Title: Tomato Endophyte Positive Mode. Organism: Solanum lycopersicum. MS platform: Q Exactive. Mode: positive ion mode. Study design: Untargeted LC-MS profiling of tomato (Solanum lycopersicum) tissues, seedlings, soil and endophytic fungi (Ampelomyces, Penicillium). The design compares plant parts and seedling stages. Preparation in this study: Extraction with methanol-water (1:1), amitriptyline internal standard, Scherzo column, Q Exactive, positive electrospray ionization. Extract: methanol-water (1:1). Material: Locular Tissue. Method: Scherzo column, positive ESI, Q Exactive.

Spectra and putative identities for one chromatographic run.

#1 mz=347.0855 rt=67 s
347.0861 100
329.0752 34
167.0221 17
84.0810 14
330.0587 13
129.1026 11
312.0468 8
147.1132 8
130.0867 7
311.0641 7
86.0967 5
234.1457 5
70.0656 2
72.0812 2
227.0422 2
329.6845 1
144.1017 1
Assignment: C11H20KN2O8+; most likely C11H20N2O8 as [M+K]+. No structure assigned. This ion alone may not settle the call.
Peaks: 347.0861 C11H20KN2O8+ (precursor) | 330.0587 C11H17KNO8+ (NH3 lost) | 329.0752 C11H18KN2O7+ (H2O lost) | 311.0641 C11H16KN2O6+ (2 H2O lost) | 227.0422 C7H12KN2O4+ (C4H8O4 lost) | 167.0221 C5H8KN2O2+ (C6H12O6 lost) | 147.1132 C6H15N2O2+ (C5H5KO6 lost) | 130.0867 C6H12NO2+ | 129.1026 C6H13N2O+ | 86.0967 C5H12N+ | 84.0810 C5H10N+ | 72.0812 C4H10N+ | 70.0656 C4H8N+

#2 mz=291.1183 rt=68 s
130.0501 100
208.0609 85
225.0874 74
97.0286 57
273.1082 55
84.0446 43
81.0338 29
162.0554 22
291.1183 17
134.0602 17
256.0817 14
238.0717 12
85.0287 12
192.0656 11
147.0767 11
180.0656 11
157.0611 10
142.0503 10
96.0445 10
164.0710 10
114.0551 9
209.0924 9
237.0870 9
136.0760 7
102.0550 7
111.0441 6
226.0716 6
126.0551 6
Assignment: The ion is C11H19N2O7+. Class: Carboxylic acids and derivatives.
Peaks: 291.1183 C11H19N2O7+ (precursor) | 273.1082 C11H17N2O6+ (H2O lost) | 256.0817 C11H14NO6+ (H2O + NH3 lost) | 238.0717 C11H12NO5+ (2 H2O + NH3 lost) | 237.0870 C11H13N2O4+ (3 H2O lost) | 226.0716 C10H12NO5+ (CH7NO2 lost) | 225.0874 C10H13N2O4+ (CH6O3 lost) | 209.0924 C10H13N2O3+ (CH6O4 lost) | 208.0609 C10H10NO4+ (CH9NO3 lost) | 192.0656 C10H10NO3+ (CH9NO4 lost) | 180.0656 C9H10NO3+ (C2H9NO4 lost) | 164.0710 C9H10NO2+ (C2H9NO5 lost) | 162.0554 C9H8NO2+ (C2H11NO5 lost) | 157.0611 C6H9N2O3+ (C5H10O4 lost) | 147.0767 C5H11N2O3+ (C6H8O4 lost) | 142.0503 C6H8NO3+ (C5H11NO4 lost) | 136.0760 C8H10NO+ (C3H9NO6 lost) | 134.0602 C8H8NO+ (C3H11NO6 lost) | 130.0501 C5H8NO3+ (C6H11NO4 lost) | 126.0551 C6H8NO2+ (C5H11NO5 lost) | 114.0551 C5H8NO2+ (C6H11NO5 lost) | 111.0441 C6H7O2+ (C5H12N2O5 lost) | 102.0550 C4H8NO2+ (C7H11NO5 lost) | 97.0286 C5H5O2+ (C6H14N2O5 lost) | 96.0445 C5H6NO+ (C6H13NO6 lost) | 85.0287 C4H5O2+ | 84.0446 C4H6NO+ | 81.0338 C5H5O+

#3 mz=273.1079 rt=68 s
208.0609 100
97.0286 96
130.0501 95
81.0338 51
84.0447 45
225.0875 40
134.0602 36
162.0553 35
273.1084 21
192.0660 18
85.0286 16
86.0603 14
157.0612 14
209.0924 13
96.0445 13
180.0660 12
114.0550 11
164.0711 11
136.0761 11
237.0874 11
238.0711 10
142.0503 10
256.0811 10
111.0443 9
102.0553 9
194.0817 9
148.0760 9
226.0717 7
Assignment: The ion is C11H17N2O6+. Class: Carboxylic acids and derivatives. Possibly an in-source product of 2.
Peaks: 273.1084 C11H17N2O6+ (precursor) | 256.0811 C11H14NO6+ (NH3 lost) | 238.0711 C11H12NO5+ (H2O + NH3 lost) | 237.0874 C11H13N2O4+ (2 H2O lost) | 226.0717 C10H12NO5+ (CH5NO lost) | 225.0875 C10H13N2O4+ (CH4O2 lost) | 209.0924 C10H13N2O3+ (CH2O2 + H2O lost) | 208.0609 C10H10NO4+ (CH7NO2 lost) | 194.0817 C10H12NO3+ (CH5NO3 lost) | 192.0660 C10H10NO3+ (CH7NO3 lost) | 180.0660 C9H10NO3+ (C2H7NO3 lost) | 164.0711 C9H10NO2+ (C2H7NO4 lost) | 162.0553 C9H8NO2+ (C2H9NO4 lost) | 157.0612 C6H9N2O3+ (C5H8O3 lost) | 148.0760 C9H10NO+ (C2H7NO5 lost) | 142.0503 C6H8NO3+ (C5H9NO3 lost) | 136.0761 C8H10NO+ (C3H7NO5 lost) | 134.0602 C8H8NO+ (C3H9NO5 lost) | 130.0501 C5H8NO3+ (C6H9NO3 lost) | 114.0550 C5H8NO2+ (C6H9NO4 lost) | 111.0443 C6H7O2+ (C5H10N2O4 lost) | 102.0553 C4H8NO2+ (C7H9NO4 lost) | 97.0286 C5H5O2+ (C6H12N2O4 lost) | 96.0445 C5H6NO+ (C6H11NO5 lost) | 86.0603 C4H8NO+ (C7H9NO5 lost) | 85.0286 C4H5O2+ (C7H12N2O4 lost) | 84.0447 C4H6NO+ (C7H11NO5 lost) | 81.0338 C5H5O+ (C6H12N2O5 lost)

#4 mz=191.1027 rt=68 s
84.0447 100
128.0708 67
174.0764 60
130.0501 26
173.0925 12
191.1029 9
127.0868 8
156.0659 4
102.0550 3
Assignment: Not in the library, but it fragments like Glutamine, N-ethyl- (CCNC(CCC(N)=O)C(=O)O) offset by +15.9949 = +O. (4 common, 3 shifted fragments) So [M+H]+ of C7H14N2O4. The scaffold is a hypothesis.
Peaks: 191.1029 C7H15N2O4+ (precursor) | 174.0764 C7H12NO4+ (NH3 lost) | 130.0501 C5H8NO3+ (C2H7NO lost) | 128.0708 C6H10NO2+ (CH5NO2 lost) | 102.0550 C4H8NO2+ (C3H7NO2 lost) | 84.0447 C4H6NO+ (C3H9NO3 lost)

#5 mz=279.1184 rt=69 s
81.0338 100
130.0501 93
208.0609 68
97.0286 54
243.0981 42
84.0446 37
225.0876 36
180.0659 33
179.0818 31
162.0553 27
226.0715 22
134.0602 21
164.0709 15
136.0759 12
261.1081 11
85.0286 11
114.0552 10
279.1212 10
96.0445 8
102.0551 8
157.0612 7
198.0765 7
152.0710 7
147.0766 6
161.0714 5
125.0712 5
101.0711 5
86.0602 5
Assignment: C10H19N2O7+; most likely C10H18N2O7 as [M+H]+. No structure assigned.
Peaks: 279.1212 C10H19N2O7+ (precursor) | 261.1081 C10H17N2O6+ (H2O lost) | 243.0981 C10H15N2O5+ (2 H2O lost) | 226.0715 C10H12NO5+ (2 H2O + NH3 lost) | 225.0876 C10H13N2O4+ (3 H2O lost) | 208.0609 C10H10NO4+ (H9NO3 lost) | 198.0765 C9H12NO4+ (CH7NO3 lost) | 180.0659 C9H10NO3+ (CH9NO4 lost) | 179.0818 C9H11N2O2+ (CH8O5 lost) | 164.0709 C9H10NO2+ (CH9NO5 lost) | 162.0553 C9H8NO2+ (CH11NO5 lost) | 161.0714 C9H9N2O+ (CH10O6 lost) | 157.0612 C6H9N2O3+ (C4H10O4 lost) | 152.0710 C8H10NO2+ (C2H9NO5 lost) | 147.0766 C5H11N2O3+ (C5H8O4 lost) | 136.0759 C8H10NO+ (C2H9NO6 lost) | 134.0602 C8H8NO+ (C2H11NO6 lost) | 130.0501 C5H8NO3+ (C5H11NO4 lost) | 125.0712 C6H9N2O+ (C4H10O6 lost) | 114.0552 C5H8NO2+ (C5H11NO5 lost) | 102.0551 C4H8NO2+ (C6H11NO5 lost) | 101.0711 C4H9N2O+ (C6H10O6 lost) | 97.0286 C5H5O2+ (C5H14N2O5 lost) | 96.0445 C5H6NO+ (C5H13NO6 lost) | 86.0602 C4H8NO+ (C6H11NO6 lost) | 85.0286 C4H5O2+ (C6H14N2O5 lost) | 84.0446 C4H6NO+ (C6H13NO6 lost) | 81.0338 C5H5O+ (C5H14N2O6 lost)

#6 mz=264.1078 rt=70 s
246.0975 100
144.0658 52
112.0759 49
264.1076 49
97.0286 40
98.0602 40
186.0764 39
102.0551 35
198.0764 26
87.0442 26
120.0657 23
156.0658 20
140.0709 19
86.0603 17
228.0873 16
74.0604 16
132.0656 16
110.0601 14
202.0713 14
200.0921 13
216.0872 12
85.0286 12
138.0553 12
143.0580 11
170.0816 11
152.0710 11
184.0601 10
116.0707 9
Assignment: The ion is C10H18NO7+.
Peaks: 264.1076 C10H18NO7+ (precursor) | 246.0975 C10H16NO6+ (H2O lost) | 228.0873 C10H14NO5+ (2 H2O lost) | 216.0872 C9H14NO5+ (CH4O2 lost) | 202.0713 C8H12NO5+ (C2H6O2 lost) | 200.0921 C9H14NO4+ (CH2O2 + H2O lost) | 198.0764 C9H12NO4+ (CH6O3 lost) | 186.0764 C8H12NO4+ (C2H6O3 lost) | 184.0601 C8H10NO4+ (C2H8O3 lost) | 170.0816 C8H12NO3+ (C2H6O4 lost) | 156.0658 C7H10NO3+ (C3H8O4 lost) | 152.0710 C8H10NO2+ (C2H8O5 lost) | 144.0658 C6H10NO3+ (C4H8O4 lost) | 140.0709 C7H10NO2+ (C3H8O5 lost) | 138.0553 C7H8NO2+ (C3H10O5 lost) | 132.0656 C5H10NO3+ (C5H8O4 lost) | 120.0657 C4H10NO3+ (C6H8O4 lost) | 116.0707 C5H10NO2+ (C5H8O5 lost) | 112.0759 C6H10NO+ (C4H8O6 lost) | 110.0601 C6H8NO+ (C4H10O6 lost) | 102.0551 C4H8NO2+ (C6H10O5 lost) | 98.0602 C5H8NO+ (C5H10O6 lost) | 97.0286 C5H5O2+ (C5H13NO5 lost) | 87.0442 C4H7O2+ (C6H11NO5 lost) | 86.0603 C4H8NO+ (C6H10O6 lost) | 85.0286 C4H5O2+ (C6H13NO5 lost) | 74.0604 C3H8NO+ (C7H10O6 lost)

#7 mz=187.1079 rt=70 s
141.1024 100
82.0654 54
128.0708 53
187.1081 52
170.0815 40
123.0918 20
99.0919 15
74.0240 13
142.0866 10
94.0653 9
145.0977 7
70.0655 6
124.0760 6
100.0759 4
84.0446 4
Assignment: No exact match. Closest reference: a known compound, CC(C)C(NC(CC(N)=O)C(=O)O)C(=O)O ([M+H]+ 233.1132), shifted by -46.0055 (-CH2O2). (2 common, 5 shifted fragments) Formula C8H14N2O3, [M+H]+. Treat the relationship as a lead only.
Peaks: 187.1081 C8H15N2O3+ (precursor) | 170.0815 C8H12NO3+ (NH3 lost) | 142.0866 C7H12NO2+ (CH3NO lost) | 141.1024 C7H13N2O+ (CH2O2 lost) | 128.0708 C6H10NO2+ (C2H5NO lost) | 124.0760 C7H10NO+ (CH5NO2 lost) | 100.0759 C5H10NO+ (C3H5NO2 lost) | 82.0654 C5H8N+ (C3H7NO3 lost) | 70.0655 C4H8N+ (C4H7NO3 lost)

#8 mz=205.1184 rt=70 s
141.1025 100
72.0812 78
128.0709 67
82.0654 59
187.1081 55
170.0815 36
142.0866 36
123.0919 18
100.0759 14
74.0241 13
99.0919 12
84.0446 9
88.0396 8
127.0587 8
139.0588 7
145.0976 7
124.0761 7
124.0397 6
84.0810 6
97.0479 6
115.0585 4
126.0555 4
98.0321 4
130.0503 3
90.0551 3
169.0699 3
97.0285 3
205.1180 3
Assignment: C8H17N2O4+; most likely C8H16N2O4 as [M+H]+. No structure assigned. Class: Carboxylic acids and derivatives.
Peaks: 205.1180 C8H17N2O4+ (precursor) | 187.1081 C8H15N2O3+ (H2O lost) | 170.0815 C8H12NO3+ (H2O + NH3 lost) | 145.0976 C6H13N2O2+ (C2H4O2 lost) | 142.0866 C7H12NO2+ (CH5NO2 lost) | 141.1025 C7H13N2O+ (CH2O2 + H2O lost) | 128.0709 C6H10NO2+ (C2H7NO2 lost) | 124.0761 C7H10NO+ (CH7NO3 lost) | 124.0397 C6H6NO2+ (C2H11NO2 lost) | 123.0919 C7H11N2+ (CH6O4 lost) | 100.0759 C5H10NO+ (C3H7NO3 lost) | 99.0919 C5H11N2+ (C3H6O4 lost) | 88.0396 C3H6NO2+ (C5H11NO2 lost) | 84.0810 C5H10N+ (C3H7NO4 lost) | 84.0446 C4H6NO+ (C4H11NO3 lost) | 82.0654 C5H8N+ (C3H9NO4 lost) | 74.0241 C2H4NO2+ (C6H13NO2 lost) | 72.0812 C4H10N+ (C4H7NO4 lost)

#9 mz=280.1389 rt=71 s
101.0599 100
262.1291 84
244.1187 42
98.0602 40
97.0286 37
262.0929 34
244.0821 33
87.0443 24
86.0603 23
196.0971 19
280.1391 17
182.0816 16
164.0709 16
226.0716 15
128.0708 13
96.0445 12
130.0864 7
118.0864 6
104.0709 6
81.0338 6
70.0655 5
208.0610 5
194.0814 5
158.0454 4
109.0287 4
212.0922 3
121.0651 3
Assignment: C11H22NO7+; most likely C11H21NO7 as [M+H]+. No structure assigned.
Peaks: 280.1391 C11H22NO7+ (precursor) | 262.1291 C11H20NO6+ (H2O lost) | 244.1187 C11H18NO5+ (2 H2O lost) | 196.0971 C10H14NO3+ (CH8O4 lost) | 194.0814 C10H12NO3+ (CH10O4 lost) | 182.0816 C9H12NO3+ (C2H10O4 lost) | 164.0709 C9H10NO2+ (C2H12O5 lost) | 130.0864 C6H12NO2+ (C5H10O5 lost) | 128.0708 C6H10NO2+ (C5H12O5 lost) | 118.0864 C5H12NO2+ (C6H10O5 lost) | 109.0287 C6H5O2+ (C5H17NO5 lost) | 104.0709 C4H10NO2+ (C7H12O5 lost) | 101.0599 C5H9O2+ (C6H13NO5 lost) | 98.0602 C5H8NO+ (C6H14O6 lost) | 97.0286 C5H5O2+ (C6H17NO5 lost) | 96.0445 C5H6NO+ (C6H16O6 lost) | 87.0443 C4H7O2+ (C7H15NO5 lost) | 86.0603 C4H8NO+ (C7H14O6 lost) | 81.0338 C5H5O+ (C6H17NO6 lost) | 70.0655 C4H8N+

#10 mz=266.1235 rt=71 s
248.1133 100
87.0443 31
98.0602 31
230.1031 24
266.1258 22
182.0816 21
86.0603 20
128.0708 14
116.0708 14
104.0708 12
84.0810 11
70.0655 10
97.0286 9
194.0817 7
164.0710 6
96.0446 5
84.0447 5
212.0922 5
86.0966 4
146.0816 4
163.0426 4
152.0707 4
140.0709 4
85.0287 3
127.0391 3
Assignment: The ion is C10H20NO7+.
Peaks: 266.1258 C10H20NO7+ (precursor) | 248.1133 C10H18NO6+ (H2O lost) | 230.1031 C10H16NO5+ (2 H2O lost) | 212.0922 C10H14NO4+ (3 H2O lost) | 194.0817 C10H12NO3+ (H8O4 lost) | 182.0816 C9H12NO3+ (CH8O4 lost) | 164.0710 C9H10NO2+ (CH10O5 lost) | 128.0708 C6H10NO2+ (C4H10O5 lost) | 116.0708 C5H10NO2+ (C5H10O5 lost) | 104.0708 C4H10NO2+ (C6H10O5 lost) | 98.0602 C5H8NO+ (C5H12O6 lost) | 97.0286 C5H5O2+ (C5H15NO5 lost) | 96.0446 C5H6NO+ (C5H14O6 lost) | 87.0443 C4H7O2+ (C6H13NO5 lost) | 86.0966 C5H12N+ (C5H8O7 lost) | 86.0603 C4H8NO+ (C6H12O6 lost) | 84.0810 C5H10N+ (C5H10O7 lost) | 84.0447 C4H6NO+ (C6H14O6 lost) | 70.0655 C4H8N+ (C6H12O7 lost)

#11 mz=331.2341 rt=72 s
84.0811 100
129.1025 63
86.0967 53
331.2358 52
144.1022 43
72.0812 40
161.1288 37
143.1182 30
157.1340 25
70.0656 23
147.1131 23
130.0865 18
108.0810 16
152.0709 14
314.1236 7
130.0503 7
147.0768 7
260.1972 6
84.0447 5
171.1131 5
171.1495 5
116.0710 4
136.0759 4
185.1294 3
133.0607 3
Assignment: C15H31N4O4+; most likely C15H30N4O4 as [M+H]+. No structure assigned.
Peaks: 331.2358 C15H31N4O4+ (precursor) | 260.1972 C12H26N3O3+ (C3H5NO lost) | 171.1495 C9H19N2O+ (C6H12N2O3 lost) | 171.1131 C8H15N2O2+ (C7H16N2O2 lost) | 161.1288 C7H17N2O2+ (C8H14N2O2 lost) | 157.1340 C8H17N2O+ (C7H14N2O3 lost) | 152.0709 C8H10NO2+ (C7H21N3O2 lost) | 147.1131 C6H15N2O2+ (C9H16N2O2 lost) | 147.0768 C5H11N2O3+ (C10H20N2O lost) | 144.1022 C7H14NO2+ (C8H17N3O2 lost) | 143.1182 C7H15N2O+ (C8H16N2O3 lost) | 136.0759 C8H10NO+ (C7H21N3O3 lost) | 130.0865 C6H12NO2+ | 130.0503 C5H8NO3+ | 129.1025 C6H13N2O+ | 116.0710 C5H10NO2+ | 108.0810 C7H10N+ | 86.0967 C5H12N+ | 84.0811 C5H10N+ | 84.0447 C4H6NO+ | 72.0812 C4H10N+ | 70.0656 C4H8N+

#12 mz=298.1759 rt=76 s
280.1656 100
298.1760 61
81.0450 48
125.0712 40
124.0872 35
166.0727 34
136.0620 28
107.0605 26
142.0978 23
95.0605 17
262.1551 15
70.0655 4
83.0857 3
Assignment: C14H24N3O4+; most likely C14H23N3O4 as [M+H]+. No structure assigned.
Ranked candidates for C14H23N3O4 [M+H]+: O=C(O)CCCCCCC(=O)NC(CO)Cc1cnc[nH]1 (in silico): 0.17 | not listed: 0.83
Peaks: 298.1760 C14H24N3O4+ (precursor) | 280.1656 C14H22N3O3+ (H2O lost) | 262.1551 C14H20N3O2+ (2 H2O lost) | 142.0978 C6H12N3O+ (C8H12O3 lost) | 125.0712 C6H9N2O+ (C8H15NO3 lost) | 124.0872 C6H10N3+ (C8H14O4 lost) | 107.0605 C6H7N2+ (C8H17NO4 lost) | 95.0605 C5H7N2+ | 81.0450 C4H5N2+ | 70.0655 C4H8N+

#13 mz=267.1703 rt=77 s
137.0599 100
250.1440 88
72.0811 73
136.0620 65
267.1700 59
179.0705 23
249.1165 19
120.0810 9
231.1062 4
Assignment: The ion is C14H23N2O3+.
Peaks: 267.1700 C14H23N2O3+ (precursor) | 250.1440 C14H20NO3+ (NH3 lost) | 179.0705 C10H11O3+ (C4H12N2 lost) | 137.0599 C8H9O2+ (C6H14N2O lost) | 120.0810 C8H10N+ (C6H13NO3 lost) | 72.0811 C4H10N+ (C10H13NO3 lost)

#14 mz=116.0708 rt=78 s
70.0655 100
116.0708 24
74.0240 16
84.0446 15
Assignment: The ion is C5H10NO2+. May be an in-source fragment.
Peaks: 116.0708 C5H10NO2+ (precursor) | 84.0446 C4H6NO+ (CH4O lost) | 74.0240 C2H4NO2+ (C3H6 lost) | 70.0655 C4H8N+ (CH2O2 lost)

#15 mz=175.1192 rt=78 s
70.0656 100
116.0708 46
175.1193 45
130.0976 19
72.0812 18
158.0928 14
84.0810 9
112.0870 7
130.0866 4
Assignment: The ion is C6H15N4O2+. Class: Carboxylic acids and derivatives.
Peaks: 175.1193 C6H15N4O2+ (precursor) | 158.0928 C6H12N3O2+ (NH3 lost) | 130.0976 C5H12N3O+ (CH3NO lost) | 116.0708 C5H10NO2+ (CH5N3 lost) | 112.0870 C5H10N3+ (CH5NO2 lost) | 84.0810 C5H10N+ (CH5N3O2 lost) | 72.0812 C4H10N+ (C2H5N3O2 lost) | 70.0656 C4H8N+ (C2H7N3O2 lost)

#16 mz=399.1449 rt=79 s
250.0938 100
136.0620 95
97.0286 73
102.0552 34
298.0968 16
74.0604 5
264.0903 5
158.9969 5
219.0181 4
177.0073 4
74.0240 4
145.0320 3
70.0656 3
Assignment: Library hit: S-adenosyl-L-methionine; C15H22N6O5S; [M+H]+; C[S+](CCC(N)C(=O)[O-])CC1OC(n2cnc3c(N)ncnc32)C(O)C1O.
Peaks: 298.0968 C11H16N5O3S+ (C4H7NO2 lost) | 250.0938 C10H12N5O3+ (C5H11NO2S lost) | 136.0620 C5H6N5+ protonated adenine | 102.0552 C4H8NO2+ | 97.0286 C5H5O2+

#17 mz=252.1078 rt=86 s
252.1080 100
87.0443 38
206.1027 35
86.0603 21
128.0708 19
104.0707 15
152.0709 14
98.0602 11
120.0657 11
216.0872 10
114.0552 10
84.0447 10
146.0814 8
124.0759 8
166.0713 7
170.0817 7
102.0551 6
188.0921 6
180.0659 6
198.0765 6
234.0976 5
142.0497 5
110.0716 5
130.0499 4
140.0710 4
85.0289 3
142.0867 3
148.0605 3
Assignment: C9H18NO7+; most likely C9H17NO7 as [M+H]+. No structure assigned.
Ranked candidates for C9H17NO7 [M+H]+: O=C(O)CCC(NCC(O)C(O)CO)C(=O)O: 0.13 | not listed: 0.87
Peaks: 252.1080 C9H18NO7+ (precursor) | 234.0976 C9H16NO6+ (H2O lost) | 216.0872 C9H14NO5+ (2 H2O lost) | 206.1027 C8H16NO5+ (CH2O2 lost) | 198.0765 C9H12NO4+ (3 H2O lost) | 188.0921 C8H14NO4+ (CH2O2 + H2O lost) | 180.0659 C9H10NO3+ (H8O4 lost) | 170.0817 C8H12NO3+ (CH6O4 lost) | 166.0713 C5H12NO5+ (C4H6O2 lost) | 152.0709 C8H10NO2+ (CH8O5 lost) | 148.0605 C5H10NO4+ (C4H8O3 lost) | 146.0814 C6H12NO3+ (C3H6O4 lost) | 142.0867 C7H12NO2+ (C2H6O5 lost) | 142.0497 C6H8NO3+ (C3H10O4 lost) | 140.0710 C7H10NO2+ (C2H8O5 lost) | 130.0499 C5H8NO3+ (C4H10O4 lost) | 128.0708 C6H10NO2+ (C3H8O5 lost) | 124.0759 C7H10NO+ (C2H8O6 lost) | 120.0657 C4H10NO3+ (C5H8O4 lost) | 114.0552 C5H8NO2+ (C4H10O5 lost) | 104.0707 C4H10NO2+ (C5H8O5 lost) | 102.0551 C4H8NO2+ (C5H10O5 lost) | 98.0602 C5H8NO+ (C4H10O6 lost) | 87.0443 C4H7O2+ (C5H11NO5 lost) | 86.0603 C4H8NO+ (C5H10O6 lost) | 85.0289 C4H5O2+ (C5H13NO5 lost) | 84.0447 C4H6NO+ (C5H12O6 lost)

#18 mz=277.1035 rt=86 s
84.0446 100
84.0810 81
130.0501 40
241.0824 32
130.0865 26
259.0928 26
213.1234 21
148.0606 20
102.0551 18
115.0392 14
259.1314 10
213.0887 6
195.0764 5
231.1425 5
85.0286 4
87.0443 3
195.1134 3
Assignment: C10H17N2O7+; most likely C10H16N2O7 as [M+H]+. No structure assigned.
Ranked candidates for C10H16N2O7 [M+H]+: Glu-glu, NC(CCC(=O)O)C(=O)NC(CCC(=O)O)C(=O)O: 0.21 | .gamma.-Glutamyl-L-glutamic Acid, NC(CCC(=O)NC(CCC(=O)O)C(=O)O)C(=O)O: 0.11 | not listed: 0.68
Peaks: 259.0928 C10H15N2O6+ (H2O lost) | 241.0824 C10H13N2O5+ (2 H2O lost) | 195.0764 C9H11N2O3+ (CH6O4 lost) | 148.0606 C5H10NO4+ (C5H7NO3 lost) | 130.0865 C6H12NO2+ (C4H5NO5 lost) | 130.0501 C5H8NO3+ (C5H9NO4 lost) | 115.0392 C5H7O3+ (C5H10N2O4 lost) | 102.0551 C4H8NO2+ (C6H9NO5 lost) | 84.0810 C5H10N+ (C5H7NO7 lost) | 84.0446 C4H6NO+ (C6H11NO6 lost)

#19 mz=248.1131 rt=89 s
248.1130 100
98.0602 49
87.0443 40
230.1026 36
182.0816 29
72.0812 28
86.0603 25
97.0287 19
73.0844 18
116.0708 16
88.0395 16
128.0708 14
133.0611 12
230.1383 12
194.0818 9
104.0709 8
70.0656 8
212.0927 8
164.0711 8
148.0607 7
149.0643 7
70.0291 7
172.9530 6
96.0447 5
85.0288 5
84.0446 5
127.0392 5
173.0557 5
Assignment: The ion is C10H18NO6+.
Peaks: 248.1130 C10H18NO6+ (precursor) | 230.1026 C10H16NO5+ (H2O lost) | 212.0927 C10H14NO4+ (2 H2O lost) | 194.0818 C10H12NO3+ (3 H2O lost) | 182.0816 C9H12NO3+ (CH6O3 lost) | 164.0711 C9H10NO2+ (CH8O4 lost) | 148.0607 C5H10NO4+ (C5H8O2 lost) | 128.0708 C6H10NO2+ (C4H8O4 lost) | 127.0392 C6H7O3+ (C4H11NO3 lost) | 116.0708 C5H10NO2+ (C5H8O4 lost) | 104.0709 C4H10NO2+ (C6H8O4 lost) | 98.0602 C5H8NO+ (C5H10O5 lost) | 97.0287 C5H5O2+ (C5H13NO4 lost) | 96.0447 C5H6NO+ (C5H12O5 lost) | 88.0395 C3H6NO2+ (C7H12O4 lost) | 87.0443 C4H7O2+ (C6H11NO4 lost) | 86.0603 C4H8NO+ (C6H10O5 lost) | 85.0288 C4H5O2+ (C6H13NO4 lost) | 84.0446 C4H6NO+ (C6H12O5 lost) | 72.0812 C4H10N+ (C6H8O6 lost) | 70.0656 C4H8N+ (C6H10O6 lost) | 70.0291 C3H4NO+ (C7H14O5 lost)

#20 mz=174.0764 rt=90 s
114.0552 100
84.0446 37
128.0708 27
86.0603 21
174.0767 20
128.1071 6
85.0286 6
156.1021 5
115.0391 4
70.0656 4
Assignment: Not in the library, but it fragments like N-acetyl-dl-glutamic acid (CC(=O)NC(CCC(=O)O)C(=O)O) offset by -15.9949 = -O. 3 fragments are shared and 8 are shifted. So [M+H]+ of C7H11NO4. Probably one oxygen fewer (a deoxy form); the site is not known. The formula is firmer than the structure.
Peaks: 174.0767 C7H12NO4+ (precursor) | 128.0708 C6H10NO2+ (CH2O2 lost) | 114.0552 C5H8NO2+ (C2H4O2 lost) | 86.0603 C4H8NO+ (C3H4O3 lost) | 84.0446 C4H6NO+ (C3H6O3 lost) | 70.0656 C4H8N+ (C3H4O4 lost)
